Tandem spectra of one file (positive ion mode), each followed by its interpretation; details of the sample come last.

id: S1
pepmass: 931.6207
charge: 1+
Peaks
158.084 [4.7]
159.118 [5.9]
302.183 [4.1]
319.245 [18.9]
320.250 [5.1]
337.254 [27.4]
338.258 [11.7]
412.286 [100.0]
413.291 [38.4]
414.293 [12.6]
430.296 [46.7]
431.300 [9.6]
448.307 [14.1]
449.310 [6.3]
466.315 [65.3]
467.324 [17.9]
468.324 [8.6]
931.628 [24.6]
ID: Ion formula C52H87N2O12+; adduct and structure open. It comes off at 5.6 min.
Fragment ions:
159.118 C12H15+
319.245 C24H31+
337.254 C24H33O+
412.286 C26H38NO3+
430.296 C26H40NO4+
448.307 C26H42NO5+
466.315 C26H44NO6+
931.628 precursor

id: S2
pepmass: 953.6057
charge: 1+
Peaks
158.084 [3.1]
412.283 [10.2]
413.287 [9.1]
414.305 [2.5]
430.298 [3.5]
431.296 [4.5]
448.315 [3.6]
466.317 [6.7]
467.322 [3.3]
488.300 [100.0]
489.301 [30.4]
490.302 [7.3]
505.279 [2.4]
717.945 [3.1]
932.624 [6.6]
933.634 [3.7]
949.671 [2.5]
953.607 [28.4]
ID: Ion formula C52H86N2NaO12+; adduct and structure open. It comes off at 5.6 min.

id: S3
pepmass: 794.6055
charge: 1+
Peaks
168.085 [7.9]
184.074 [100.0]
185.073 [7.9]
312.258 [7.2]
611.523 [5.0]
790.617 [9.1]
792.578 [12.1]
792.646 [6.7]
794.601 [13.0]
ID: Level 3: PC O-38:5 | C46H84NO7P | [M+H]+. Only the total of carbons and double bonds is known. It comes off at 8.6 min.
Fragment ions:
184.074 C5H15NO4P+
794.601 precursor

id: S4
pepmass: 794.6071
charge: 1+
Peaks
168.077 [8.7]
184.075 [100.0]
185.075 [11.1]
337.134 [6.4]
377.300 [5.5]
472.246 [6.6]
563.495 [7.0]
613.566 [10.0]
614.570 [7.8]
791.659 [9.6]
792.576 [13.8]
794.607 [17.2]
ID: Level 3: PC O-38:5 | C46H84NO7P | [M+H]+. It comes off at 8.9 min.
Fragment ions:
472.246 C23H39NO7P+
794.607 precursor

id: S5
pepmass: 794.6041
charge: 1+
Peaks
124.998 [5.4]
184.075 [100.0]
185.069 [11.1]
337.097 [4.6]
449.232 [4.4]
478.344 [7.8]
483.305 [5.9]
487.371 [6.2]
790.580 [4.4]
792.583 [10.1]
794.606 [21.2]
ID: Lipid: PC O-38:5 (C46H84NO7P, [M+H]+). Sum composition; the individual chains are not resolved. It comes off at 8.9 min.
Fragment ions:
478.344 C28H49NO3P+
794.606 precursor

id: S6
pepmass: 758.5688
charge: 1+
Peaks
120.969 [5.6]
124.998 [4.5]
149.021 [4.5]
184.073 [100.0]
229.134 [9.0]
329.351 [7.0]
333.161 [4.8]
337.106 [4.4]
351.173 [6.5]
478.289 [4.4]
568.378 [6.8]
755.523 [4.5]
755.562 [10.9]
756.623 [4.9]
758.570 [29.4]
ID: [M+H]+ of PC 34:2, C42H80NO8P (rule-based lipid annotation). It comes off at 9.5 min.
Fragment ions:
120.969 C2H2O4P+
184.073 C5H15NO4P+
333.161 C19H26O3P+
758.570 precursor

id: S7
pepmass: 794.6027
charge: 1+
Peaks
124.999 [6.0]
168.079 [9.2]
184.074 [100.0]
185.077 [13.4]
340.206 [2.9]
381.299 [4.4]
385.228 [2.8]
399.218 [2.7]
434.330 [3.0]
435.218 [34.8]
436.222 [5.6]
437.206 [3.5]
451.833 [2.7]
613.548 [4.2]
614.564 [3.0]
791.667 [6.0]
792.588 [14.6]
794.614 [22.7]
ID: Level 3: PC O-38:5 | C46H84NO7P | [M+H]+. Only the total of carbons and double bonds is known. It comes off at 9.9 min.
Fragment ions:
124.999 C2H6O4P+
168.079 C5H15NO3P+
184.074 C5H15NO4P+
381.299 C23H41O4+
794.614 precursor

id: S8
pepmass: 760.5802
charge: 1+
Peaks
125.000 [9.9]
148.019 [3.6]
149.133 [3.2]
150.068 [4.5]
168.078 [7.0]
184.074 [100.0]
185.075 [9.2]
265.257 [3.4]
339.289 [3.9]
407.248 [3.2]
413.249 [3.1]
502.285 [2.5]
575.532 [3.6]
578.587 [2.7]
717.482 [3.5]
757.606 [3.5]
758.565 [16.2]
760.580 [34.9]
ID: PC 34:1, C42H82NO8P, [M+H]+; phosphatidylcholine by its class-specific fragments. It comes off at 10.1 min.
Fragment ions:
125.000 C2H6O4P+
168.078 C5H15NO3P+
184.074 C5H15NO4P+
760.580 precursor

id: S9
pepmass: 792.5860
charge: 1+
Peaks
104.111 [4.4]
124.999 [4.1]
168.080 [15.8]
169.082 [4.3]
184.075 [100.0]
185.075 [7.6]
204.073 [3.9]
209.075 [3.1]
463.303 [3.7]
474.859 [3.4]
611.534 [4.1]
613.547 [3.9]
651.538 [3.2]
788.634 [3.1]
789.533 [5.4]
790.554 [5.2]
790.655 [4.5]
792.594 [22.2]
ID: Lipid: PC O-38:6 (C46H82NO7P, [M+H]+). Sum composition; the individual chains are not resolved. It comes off at 10.1 min.
Fragment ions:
124.999 C2H6O4P+
792.594 precursor

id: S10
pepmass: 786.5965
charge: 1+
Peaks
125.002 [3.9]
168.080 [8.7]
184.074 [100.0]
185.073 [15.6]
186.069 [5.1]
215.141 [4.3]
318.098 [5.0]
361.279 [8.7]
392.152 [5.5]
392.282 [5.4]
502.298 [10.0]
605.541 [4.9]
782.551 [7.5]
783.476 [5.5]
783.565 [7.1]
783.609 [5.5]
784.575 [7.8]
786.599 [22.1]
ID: Lipid: PC 36:2 (C44H84NO8P, [M+H]+). Only the total of carbons and double bonds is known. It comes off at 10.2 min.
Fragment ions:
184.074 C5H15NO4P+
392.282 C23H38NO4+
502.298 C25H45NO7P+
786.599 precursor

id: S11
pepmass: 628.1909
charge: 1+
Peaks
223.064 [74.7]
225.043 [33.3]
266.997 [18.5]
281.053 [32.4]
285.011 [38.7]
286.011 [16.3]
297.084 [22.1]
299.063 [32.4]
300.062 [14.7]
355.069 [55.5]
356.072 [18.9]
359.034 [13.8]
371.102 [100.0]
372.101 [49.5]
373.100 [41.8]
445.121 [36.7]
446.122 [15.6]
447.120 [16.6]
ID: The ion is best explained as C27H34NO16+. It comes off at 10.2 min.
Fragment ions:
266.997 C7H7O11+
281.053 C9H13O10+
285.011 C7H9O12+
297.084 C10H17O10+
299.063 C9H15O11+
373.100 C12H21O13+
445.121 C15H25O15+

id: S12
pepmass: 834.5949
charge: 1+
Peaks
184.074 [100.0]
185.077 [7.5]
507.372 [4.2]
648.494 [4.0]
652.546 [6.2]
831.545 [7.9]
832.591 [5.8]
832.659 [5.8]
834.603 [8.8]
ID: [M+H]+ of PC 40:6, C48H84NO8P. It comes off at 10.2 min.
Fragment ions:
184.074 C5H15NO4P+
834.603 precursor

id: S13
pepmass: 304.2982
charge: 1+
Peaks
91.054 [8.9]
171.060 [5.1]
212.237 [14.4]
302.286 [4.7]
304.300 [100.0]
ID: Ion formula C21H38N+; adduct and structure open. It comes off at 10.9 min.
Fragment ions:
91.054 C7H7+
212.237 C14H30N+
304.300 precursor

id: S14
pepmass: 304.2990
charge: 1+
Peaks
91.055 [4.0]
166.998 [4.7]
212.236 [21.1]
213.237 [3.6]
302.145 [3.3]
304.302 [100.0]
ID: Ion formula C21H38N+; adduct and structure open. It comes off at 11.4 min.
Fragment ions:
91.055 C7H7+
212.236 C14H30N+
304.302 precursor

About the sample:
Species: Tunicata
Acquired on: Bruker Maxis qTOF
Preparation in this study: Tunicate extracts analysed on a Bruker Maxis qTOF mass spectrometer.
This injection: method: Bruker Maxis qTOF; material: tunicate extract; setting: South Africa marine collection
Data set: South African Tunicate Collection
MassIVE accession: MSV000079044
